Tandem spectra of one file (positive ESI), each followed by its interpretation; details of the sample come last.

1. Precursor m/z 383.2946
strong (>30%): 95.0856 [C7H11+] 365.2841 [C26H37O+ loss of H2O] 383.2947 [precursor]
medium (5-30%): 81.0703 [C6H9+] 93.0698 [C7H9+] 105.0698 [C8H9+] 107.0856 [C8H11+] 109.1012 [C8H13+] 119.0856 [C9H11+] 121.1012 [C9H13+] 133.1014 [C10H13+] 135.1167 [C10H15+] 145.1012 [C11H13+] 147.1168 [C11H15+] 157.1010 [C12H13+] 159.1169 [C12H15+] 183.1168 [C14H15+] 185.1321 [C14H17+ loss of C12H22O2] 187.1479 [C14H19+ loss of C12H20O2] 199.1478 [C15H19+ loss of C11H20O2] 257.1908 [C18H25O+ loss of C8H14O] 347.2547
-> Ion formula C26H39O2+; adduct and structure open. Class: Steroids and steroid derivatives. Confidence 1.00. Eluted at 6.5 min.

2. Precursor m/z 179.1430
strong (>30%): 67.0546 [C5H7+ loss of C7H12O] 79.0544 [C6H7+ loss of C6H12O] 81.0701 [C6H9+ loss of C6H10O] 93.0700 [C7H9+ loss of C5H10O] 95.0856 [C7H11+ loss of C5H8O] 97.0649 [C6H9O+ loss of C6H10] 119.0856 [C9H11+ loss of C3H8O] 179.1431 [precursor]
medium (5-30%): 55.0548 [C4H7+ loss of C8H12O] 69.0702 [C5H9+ loss of C7H10O] 81.0337 [C5H5O+ loss of C7H14] 83.0493 [C5H7O+ loss of C7H12] 83.0857 [C6H11+ loss of C6H8O] 91.0543 [C7H7+ loss of C5H12O] 105.0699 [C8H9+ loss of C4H10O] 107.0855 [C8H11+ loss of C4H8O] 109.1013 [C8H13+ loss of C4H6O] 111.0805 [C7H11O+ loss of C5H8] 113.0961 [C7H13O+ loss of C5H6] 133.1012 [C10H13+ loss of C2H6O] 135.1169 [C10H15+ loss of C2H4O] 161.1326 [C12H17+ loss of H2O]
-> Ion formula C12H19O+; adduct and structure open. Confidence 1.00. Eluted at 6.5 min.

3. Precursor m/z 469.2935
strong (>30%): 98.9842 [H4O4P+] 155.0104 [C3H8O5P+]
medium (5-30%): 69.0702 [C5H9+] 83.0856 [C6H11+] 97.1012 [C7H13+] 173.0215 [C3H10O6P+] 229.0481 [C6H14O7P+]
weak (<5%): 55.0546 [C4H7+] 57.0340 [C3H5O+] 95.0852 [C7H11+]
-> [M+H]+ of LPG O-16:1, C22H45O8P. Confidence 0.93. Eluted at 6.6 min.

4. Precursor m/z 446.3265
strong (>30%): 383.2942 [C26H39O2+ loss of CH5NO2] 411.2909 [C27H39O3+ loss of H2O + NH3]
medium (5-30%): 69.9270 95.0856 [C7H11+] 107.0854 [C8H11+] 110.0140 187.1502 211.9717 213.1636 [C16H21+] 239.1794 [C18H23+] 251.1807 307.1326 330.2105 347.2732 [C26H35+ loss of CH9NO4] 365.2845 [C26H37O+ loss of CH7NO3] 375.2665 393.2819 429.3012 [C27H41O4+ loss of NH3]
-> Ion formula C27H44NO4+; adduct and structure open. Confidence 1.00. Eluted at 6.5 min.

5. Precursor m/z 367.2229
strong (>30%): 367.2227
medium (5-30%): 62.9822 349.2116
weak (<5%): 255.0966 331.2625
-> No confident match or formula. Eluted at 6.8 min.

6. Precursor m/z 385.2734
strong (>30%): 145.1010 [C11H13+] 147.1168 [C11H15+] 305.2481 [C20H33O2+ loss of C5H4O] 339.2682 [C24H35O+ loss of CH2O2]
medium (5-30%): 81.0701 [C6H9+] 95.0854 [C7H11+] 105.0701 [C8H9+] 107.0855 [C8H11+] 109.1011 [C8H13+] 119.0857 [C9H11+] 133.1013 [C10H13+] 159.1168 [C12H15+] 161.1324 [C12H17+] 197.1326 [C15H17+ loss of C10H20O3] 199.1481 [C15H19+ loss of C10H18O3] 213.1640 [C16H21+ loss of C9H16O3] 243.1380 [C16H19O2+ loss of C9H18O] 301.2170 [C20H29O2+ loss of C5H8O] 307.2424 [C23H31+ loss of C2H6O3] 335.2378 [C24H31O+ loss of CH6O2] 347.2551 353.2478 [C24H33O2+ loss of CH4O]
-> Ion formula C25H37O3+; adduct and structure open. Confidence 0.99. Eluted at 6.4 min.

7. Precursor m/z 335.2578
strong (>30%): 165.1275 [C11H17O+ loss of C10H18O2] 317.2472 [C21H33O2+ loss of H2O] 335.2578 [precursor]
medium (5-30%): 67.0545 [C5H7+] 69.0702 [C5H9+] 71.0857 [C5H11+] 81.0701 [C6H9+] 83.0856 [C6H11+] 93.0701 [C7H9+] 95.0856 [C7H11+] 105.0700 [C8H9+] 107.0856 [C8H11+] 109.0649 [C7H9O+] 109.1012 [C8H13+] 119.0854 [C9H11+] 121.1012 [C9H13+] 133.1013 [C10H13+] 135.1170 [C10H15+] 137.0961 [C9H13O+ loss of C12H22O2] 145.1008 [C11H13+ loss of C10H22O3] 279.1949 [C17H27O3+ loss of C4H8] 289.2519 [C20H33O+ loss of CH2O2]
-> Ion formula C21H35O3+; adduct and structure open. Confidence 0.99. Eluted at 6.8 min.

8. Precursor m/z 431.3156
strong (>30%): 395.2948 [C27H39O2+ loss of 2 H2O] 413.3050 [C27H41O3+ loss of H2O]
medium (5-30%): 95.0857 [C7H11+] 97.1013 [C7H13+] 105.0699 [C8H9+] 107.0857 [C8H11+] 109.1012 [C8H13+] 133.1014 [C10H13+] 145.1009 [C11H13+] 147.1166 [C11H15+] 157.1013 [C12H13+] 159.1172 [C12H15+] 173.1327 [C13H17+] 197.1324 [C15H17+] 213.1640 [C16H21+] 225.1639 [C17H21+] 229.1588 [C16H21O+] 231.1746 [C16H23O+] 253.1953 [C19H25+ loss of C8H18O4] 269.1901 [C19H25O+ loss of C8H18O3] 367.2994 [C26H39O+ loss of CH2O2 + H2O] 377.2836 [C27H37O+ loss of 3 H2O]
-> Ion formula C27H43O4+; adduct and structure open. Class: Steroids and steroid derivatives. Confidence 0.99. Eluted at 6.6 min.

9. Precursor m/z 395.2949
strong (>30%): 395.2944 [precursor]
medium (5-30%): 81.0700 [C6H9+] 95.0854 [C7H11+] 97.1011 [C7H13+] 105.0699 [C8H9+] 107.0856 [C8H11+] 109.1012 [C8H13+] 145.1007 [C11H13+] 157.1012 [C12H13+] 159.1172 [C12H15+] 197.1328 [C15H17+ loss of C12H22O2] 251.1784 253.1961 [C19H25+ loss of C8H14O2] 269.1893 [C19H25O+ loss of C8H14O] 297.2213 [C21H29O+ loss of C6H10O] 377.2834 [C27H37O+ loss of H2O]
weak (<5%): 133.1012 [C10H13+] 169.1008 [C13H13+] 171.1168 [C13H15+] 183.1171 [C14H15+] 225.1643 [C17H21+ loss of C10H18O2] 325.2538 [C23H33O+ loss of C4H6O]
-> Ion formula C27H39O2+; adduct and structure open. Confidence 0.96. Co-elutes with scan 8, which gives this ion as a fragment: possibly formed in the source. Eluted at 6.6 min.

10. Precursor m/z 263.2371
strong (>30%): 67.0546 [C5H7+ loss of C13H24O] 81.0701 [C6H9+ loss of C12H22O] 93.0699 [C7H9+ loss of C11H22O] 95.0855 [C7H11+ loss of C11H20O] 109.1012 [C8H13+ loss of C10H18O] 121.1010 [C9H13+ loss of C9H18O] 245.2258 [C18H29+ loss of H2O] 263.2369 [precursor]
medium (5-30%): 57.0704 [C4H9+] 69.0702 [C5H9+ loss of C13H22O] 79.0544 [C6H7+ loss of C12H24O] 105.0701 [C8H9+ loss of C10H22O] 107.0855 [C8H11+ loss of C10H20O] 119.0856 [C9H11+ loss of C9H20O] 123.1169 [C9H15+ loss of C9H16O] 133.1011 [C10H13+ loss of C8H18O] 135.1169 [C10H15+ loss of C8H16O] 137.1326 [C10H17+ loss of C8H14O] 147.1172 [C11H15+ loss of C7H16O] 149.1324 [C11H17+ loss of C7H14O] 161.1325 [C12H17+ loss of C6H14O] 175.1481 [C13H19+ loss of C5H12O]
-> Ion formula C18H31O+; adduct and structure open. Class: Fatty Acyls. Confidence 1.00. Eluted at 6.7 min.

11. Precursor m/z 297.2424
strong (>30%): 67.0547 [C5H7+] 81.0701 [C6H9+] 95.0855 [C7H11+] 109.1013 [C8H13+ loss of C10H20O3] 279.2340 297.2438 [precursor]
medium (5-30%): 57.0704 [C4H9+] 69.0702 [C5H9+] 83.0857 [C6H11+] 93.0696 [C7H9+] 107.0857 [C8H11+ loss of C10H22O3] 113.0960 [C7H13O+ loss of C11H20O2] 121.1010 [C9H13+ loss of C9H20O3] 123.1171 [C9H15+ loss of C9H18O3] 133.1014 [C10H13+ loss of C8H20O3] 135.1169 [C10H15+ loss of C8H18O3] 137.1325 [C10H17+ loss of C8H16O3] 147.1171 [C11H15+ loss of C7H18O3] 169.1227 [C10H17O2+ loss of C8H16O] 223.1701 [C14H23O2+ loss of C4H10O] 251.0702 283.0620
-> Ion formula C18H33O3+; adduct and structure open. Confidence 1.00. Eluted at 6.8 min.

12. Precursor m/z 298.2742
strong (>30%): 57.0704 [C4H9+] 67.0546 [C5H7+] 69.0702 [C5H9+] 71.0858 [C5H11+] 81.0701 [C6H9+] 83.0857 [C6H11+] 95.0856 [C7H11+] 97.1012 [C7H13+] 107.0854 [C8H11+ loss of C10H25NO2] 109.1011 [C8H13+ loss of C10H23NO2] 111.1169 [C8H15+ loss of C10H21NO2] 123.1167 [C9H15+ loss of C9H21NO2] 141.1273 [C9H17O+ loss of C9H19NO] 245.2265 [C18H29+ loss of 2 H2O + NH3] 263.2366 [C18H31O+ loss of H2O + NH3] 298.2740 [precursor]
medium (5-30%): 55.0547 [C4H7+] 121.1011 [C9H13+ loss of C9H23NO2] 133.1010 [C10H13+ loss of C8H23NO2] 147.1167 [C11H15+ loss of C7H21NO2] 155.1430 [C10H19O+ loss of C8H17NO] 161.1324 [C12H17+ loss of C6H19NO2]
-> Ion formula C18H36NO2+; adduct and structure open. Confidence 1.00. Eluted at 6.6 min.

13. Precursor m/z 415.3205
strong (>30%): 119.0856 [C9H11+] 397.3102 [C27H41O2+ loss of H2O]
medium (5-30%): 81.0702 [C6H9+] 93.0700 [C7H9+] 95.0855 [C7H11+] 97.1013 [C7H13+] 105.0700 [C8H9+] 107.0857 [C8H11+] 109.1012 [C8H13+] 121.1012 [C9H13+] 133.1013 [C10H13+] 145.1009 [C11H13+] 147.1167 [C11H15+] 159.1170 [C12H15+] 161.1326 [C12H17+] 173.1326 [C13H17+] 199.1479 [C15H19+] 213.1636 [C16H21+] 227.1795 [C17H23+ loss of C10H20O3] 255.2108 [C19H27+ loss of C8H16O3] 303.2320 [C20H31O2+ loss of C7H12O] 415.3233 [precursor]
-> Ion formula C27H43O3+; adduct and structure open. Class: Steroids and steroid derivatives. Confidence 1.00. Eluted at 6.5 min.

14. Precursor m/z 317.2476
strong (>30%): 119.0855 [C9H11+ loss of C12H22O2] 317.2475 [precursor]
medium (5-30%): 55.0548 [C4H7+] 67.0545 [C5H7+] 69.0702 [C5H9+] 81.0701 [C6H9+] 93.0699 [C7H9+] 95.0856 [C7H11+] 105.0698 [C8H9+] 107.0854 [C8H11+] 109.1011 [C8H13+] 121.0647 [C8H9O+ loss of C13H24O] 121.1012 [C9H13+ loss of C12H20O2] 133.1012 [C10H13+ loss of C11H20O2] 135.0806 [C9H11O+ loss of C12H22O] 135.1164 [C10H15+ loss of C11H18O2] 147.1166 [C11H15+ loss of C10H18O2] 161.1324 [C12H17+ loss of C9H16O2] 163.1117 [C11H15O+ loss of C10H18O] 175.1482 [C13H19+ loss of C8H14O2] 177.1274 [C12H17O+ loss of C9H16O] 289.2522 [C20H33O+ loss of CO]
-> Ion formula C21H33O2+; adduct and structure open. Confidence 0.99. Eluted at 6.8 min.

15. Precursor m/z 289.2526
strong (>30%): 69.0703 [C5H9+] 81.0700 [C6H9+] 90.9767 95.0857 [C7H11+ loss of C13H22O] 105.0699 [C8H9+ loss of C12H24O] 109.1012 [C8H13+ loss of C12H20O] 119.0855 [C9H11+ loss of C11H22O] 121.1012 [C9H13+ loss of C11H20O] 133.1011 [C10H13+ loss of C10H20O] 147.1167 [C11H15+ loss of C9H18O] 175.1479 [C13H19+ loss of C7H14O] 289.2527 [precursor]
medium (5-30%): 67.0546 [C5H7+] 85.0649 [C5H9O+] 93.0701 [C7H9+ loss of C13H24O] 107.0854 [C8H11+ loss of C12H22O] 123.1169 [C9H15+ loss of C11H18O] 135.1169 [C10H15+ loss of C10H18O] 149.1324 [C11H17+ loss of C9H16O] 159.1168 [C12H15+ loss of C8H18O] 161.1326 [C12H17+ loss of C8H16O] 203.1795 [C15H23+ loss of C5H10O]
-> Ion formula C20H33O+; adduct and structure open. Confidence 1.00. Eluted at 6.6 min.

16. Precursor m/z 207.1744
strong (>30%): 67.0546 [C5H7+ loss of C9H16O] 81.0701 [C6H9+ loss of C8H14O] 93.0699 [C7H9+ loss of C7H14O] 95.0856 [C7H11+ loss of C7H12O] 107.0856 [C8H11+ loss of C6H12O] 121.1011 [C9H13+ loss of C5H10O] 147.1169 [C11H15+ loss of C3H8O] 207.1744 [precursor]
medium (5-30%): 55.0548 [C4H7+ loss of C10H16O] 69.0702 [C5H9+ loss of C9H14O] 79.0545 [C6H7+ loss of C8H16O] 81.0336 [C5H5O+ loss of C9H18] 83.0857 [C6H11+ loss of C8H12O] 91.0541 [C7H7+ loss of C7H16O] 105.0700 [C8H9+ loss of C6H14O] 109.1013 [C8H13+ loss of C6H10O] 115.9640 119.0856 [C9H11+ loss of C5H12O] 133.1015 [C10H13+ loss of C4H10O] 161.1323 [C12H17+ loss of C2H6O] 189.1274 189.1638 [C14H21+ loss of H2O]
-> Ion formula C14H23O+; adduct and structure open. Confidence 1.00. Eluted at 6.5 min.

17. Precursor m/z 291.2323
strong (>30%): 67.0545 [C5H7+] 81.0701 [C6H9+] 93.0700 [C7H9+ loss of C12H22O2] 95.0856 [C7H11+ loss of C12H20O2] 107.0856 [C8H11+ loss of C11H20O2] 109.1011 [C8H13+ loss of C11H18O2] 121.1012 [C9H13+ loss of C10H18O2] 135.1169 [C10H15+ loss of C9H16O2] 149.1327 [C11H17+ loss of C8H14O2] 273.2571 291.2315 [precursor]
medium (5-30%): 69.0703 [C5H9+] 79.0545 [C6H7+] 83.0857 [C6H11+] 105.0699 [C8H9+ loss of C11H22O2] 119.0857 [C9H11+ loss of C10H20O2] 123.1169 [C9H15+ loss of C10H16O2] 147.1169 [C11H15+ loss of C8H16O2] 161.1327 [C12H17+ loss of C7H14O2] 163.1482 [C12H19+ loss of C7H12O2] 175.1486 [C13H19+ loss of C6H12O2] 217.1949 [C16H25+ loss of C3H6O2]
-> Ion formula C19H31O2+; adduct and structure open. Class: Fatty Acyls. Confidence 1.00. Eluted at 6.7 min.

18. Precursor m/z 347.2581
strong (>30%): 67.0546 [C5H7+] 81.0701 [C6H9+] 119.0856 [C9H11+] 329.2475 [C22H33O2+ loss of H2O] 347.2567 [precursor]
medium (5-30%): 55.0547 [C4H7+] 69.0702 [C5H9+] 83.0858 [C6H11+] 91.0543 [C7H7+] 93.0699 [C7H9+] 95.0854 [C7H11+] 97.0650 [C6H9O+] 105.0700 [C8H9+] 107.0856 [C8H11+] 109.1012 [C8H13+] 117.0699 [C9H9+] 121.1012 [C9H13+] 123.0805 [C8H11O+] 131.0853 [C10H11+] 133.1013 [C10H13+] 145.1013 [C11H13+] 159.1173 [C12H15+ loss of C10H20O3]
-> Ion formula C22H35O3+; adduct and structure open. Confidence 1.00. Eluted at 6.5 min.

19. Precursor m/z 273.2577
strong (>30%): 273.2575 [precursor]
medium (5-30%): 57.0703 [C4H9+] 69.0702 [C5H9+] 71.0859 [C5H11+] 81.0700 [C6H9+ loss of C14H24] 95.0855 [C7H11+ loss of C13H22] 105.0698 [C8H9+ loss of C12H24] 107.0855 [C8H11+ loss of C12H22] 109.1012 [C8H13+ loss of C12H20] 119.0855 [C9H11+ loss of C11H22] 121.1013 [C9H13+ loss of C11H20] 123.1168 [C9H15+ loss of C11H18] 133.1011 [C10H13+ loss of C10H20] 135.1169 [C10H15+ loss of C10H18] 147.1167 [C11H15+ loss of C9H18] 149.1326 [C11H17+ loss of C9H16] 161.1324 [C12H17+ loss of C8H16] 163.1478 [C12H19+ loss of C8H14] 175.1479 [C13H19+ loss of C7H14] 189.1637 [C14H21+ loss of C6H12] 203.1795 [C15H23+ loss of C5H10] 217.1952 [C16H25+ loss of C4H8]
-> Ion formula C20H33+; adduct and structure open. Confidence 1.00. Eluted at 6.7 min.

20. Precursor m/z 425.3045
strong (>30%): 165.0912 [C10H13O2+] 425.3056 [precursor]
medium (5-30%): 69.0701 [C5H9+] 81.0700 [C6H9+] 95.0857 [C7H11+] 109.1010 [C8H13+] 111.0806 [C7H11O+] 121.1012 [C9H13+] 123.1167 [C9H15+] 137.0960 [C9H13O+] 145.1008 [C11H13+] 159.1170 [C12H15+] 161.1326 [C12H17+] 225.1640 [C17H21+] 243.1743 [C17H23O+ loss of C11H18O2] 269.1892 [C19H25O+ loss of C9H16O2] 285.1855 [C19H25O2+ loss of C9H16O] 295.2074 297.2216 [C21H29O+ loss of C7H12O2] 313.2157 [C21H29O2+ loss of C7H12O] 389.2850 [C28H37O+ loss of 2 H2O] 407.2937 [C28H39O2+ loss of H2O]
-> Ion formula probably C28H41O3+. Confidence 0.80. Eluted at 6.6 min.

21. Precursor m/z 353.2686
strong (>30%): 81.0701 [C6H9+] 95.0855 [C7H11+] 99.0806 [C6H11O+] 165.1276 [C11H17O+ loss of C10H20O3] 317.2471 [C21H33O2+ loss of 2 H2O] 335.2590 [C21H35O3+ loss of H2O]
medium (5-30%): 67.0545 [C5H7+] 69.0702 [C5H9+] 71.0858 [C5H11+] 83.0859 [C6H11+] 93.0701 [C7H9+] 105.0702 [C8H9+] 109.0647 [C7H9O+] 109.1014 [C8H13+] 119.0857 [C9H11+] 133.1015 [C10H13+] 135.1167 [C10H15+] 145.1018 [C11H13+] 193.1219 [C12H17O2+ loss of C9H20O2] 199.1484 247.7471 289.2516
-> Likely formula C21H36O4 ([M+H]+, ion C21H37O4+). Confidence 0.88. Eluted at 6.8 min.

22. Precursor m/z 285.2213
strong (>30%): 117.0700 [C9H9+ loss of C11H20O] 131.0855 [C10H11+ loss of C10H18O] 159.1168 [C12H15+ loss of C8H14O] 173.1327 [C13H17+ loss of C7H12O] 285.2212 [precursor]
medium (5-30%): 57.0702 [C4H9+] 67.0545 [C5H7+] 81.0701 [C6H9+] 95.0854 [C7H11+ loss of C13H18O] 109.1011 [C8H13+ loss of C12H16O] 129.0694 [C10H9+ loss of C10H20O] 145.1012 [C11H13+ loss of C9H16O] 157.1012 [C12H13+ loss of C8H16O] 169.1019 [C13H13+ loss of C7H16O] 171.1169 [C13H15+ loss of C7H14O] 176.8403 183.1161 [C14H15+ loss of C6H14O] 185.1327 [C14H17+ loss of C6H12O] 199.1480 [C15H19+ loss of C5H10O] 211.1474 [C16H19+ loss of C4H10O] 225.1642 [C17H21+ loss of C3H8O] 267.2109 [C20H27+ loss of H2O]
-> Ion formula C20H29O+; adduct and structure open. Class: Prenol lipids. Confidence 1.00. Eluted at 6.4 min.

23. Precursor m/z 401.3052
strong (>30%): 113.0961 [C7H13O+] 213.1636 [C16H21+ loss of C10H20O3] 231.1743 [C16H23O+ loss of C10H18O2] 365.2836 [C26H37O+ loss of 2 H2O] 383.2943 [C26H39O2+ loss of H2O]
medium (5-30%): 57.0340 [C3H5O+] 95.0855 [C7H11+] 97.1012 [C7H13+] 107.0855 [C8H11+] 109.1013 [C8H13+] 119.0857 [C9H11+] 121.1010 [C9H13+] 133.1012 [C10H13+] 145.1019 [C11H13+] 147.1168 [C11H15+] 149.1324 [C11H17+] 159.1168 [C12H15+] 187.1484 [C14H19+] 201.1631 [C15H21+] 229.1590 [C16H21O+ loss of C10H20O2] 257.1902 [C18H25O+ loss of C8H16O2] 401.3097 [precursor]
-> Ion formula C26H41O3+; adduct and structure open. Confidence 1.00. Eluted at 6.7 min.
Candidates, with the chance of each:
Inecalcitol, CC(CC#CC(C)(C)O)C1CCC2C(=CC=C3CC(O)CC(O)C3)CCCC21C as [M+H]+: 0.18
CCC1C(=O)C2C3CCC(C(C)CCC(=O)O)C3(C)CCC2C2(C)CCC(O)CC12 as [M+H-H2O]+: 0.17
CC=C1C(=O)C2C(CCC3(C)C(C(C)CCC(=O)O)CCC23)C2(C)CCCCC12 as [M+H]+: 0.04
CC(CCC(=O)O)C1CCC2C1(C)CCC13CC21C(O)C(C)C1CC(O)CCC13C as [M+H-H2O]+: 0.04
none of these: 0.57

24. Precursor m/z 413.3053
strong (>30%): 159.1169 [C12H15+] 395.2946 [C27H39O2+ loss of H2O] 413.3062 [precursor]
medium (5-30%): 81.0700 [C6H9+] 95.0856 [C7H11+] 97.1012 [C7H13+] 107.0856 [C8H11+] 109.1012 [C8H13+] 119.0856 [C9H11+] 133.1013 [C10H13+] 145.1012 [C11H13+] 147.1170 [C11H15+] 157.1012 [C12H13+] 161.1323 [C12H17+] 173.1324 [C13H17+] 197.1327 [C15H17+] 229.1590 [C16H21O+ loss of C11H20O2] 253.1953 [C19H25+ loss of C8H16O3] 269.1901 [C19H25O+ loss of C8H16O2] 301.2163 [C20H29O2+ loss of C7H12O] 343.2631 [C23H35O2+ loss of C4H6O] 377.2840 [C27H37O+ loss of 2 H2O]
-> Ion formula C27H41O3+; adduct and structure open. Class: Steroids and steroid derivatives. Confidence 1.00. Eluted at 6.5 min.

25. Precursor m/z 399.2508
strong (>30%): 55.0548 [C4H7+] 57.0704 [C4H9+] 83.0858 [C6H11+] 101.0962 [C6H13O+] 199.0730 [C6H16O5P+] 299.1622 [C12H28O6P+ loss of C6H12O]
medium (5-30%): 59.0496 [C3H7O+] 98.9841 [H4O4P+] 124.9997 [C2H6O4P+] 143.0104 [C2H8O5P+] 399.2501 [precursor]
-> [M+H]+ of C18H39O7P: Tri(butoxyethyl)phosphate, CCCCOCCOP(=O)(OCCOCCCC)OCCOCCCC. Class: Organic phosphoric acids and derivatives. Confidence 0.97. Eluted at 6.6 min.
Candidates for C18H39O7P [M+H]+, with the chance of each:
Tri(butoxyethyl)phosphate, CCCCOCCOP(=O)(OCCOCCCC)OCCOCCCC: 0.97
none of these: 0.03

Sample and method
Source given for the study: environmental samples
Mass spectrometer: Q Exactive
Method: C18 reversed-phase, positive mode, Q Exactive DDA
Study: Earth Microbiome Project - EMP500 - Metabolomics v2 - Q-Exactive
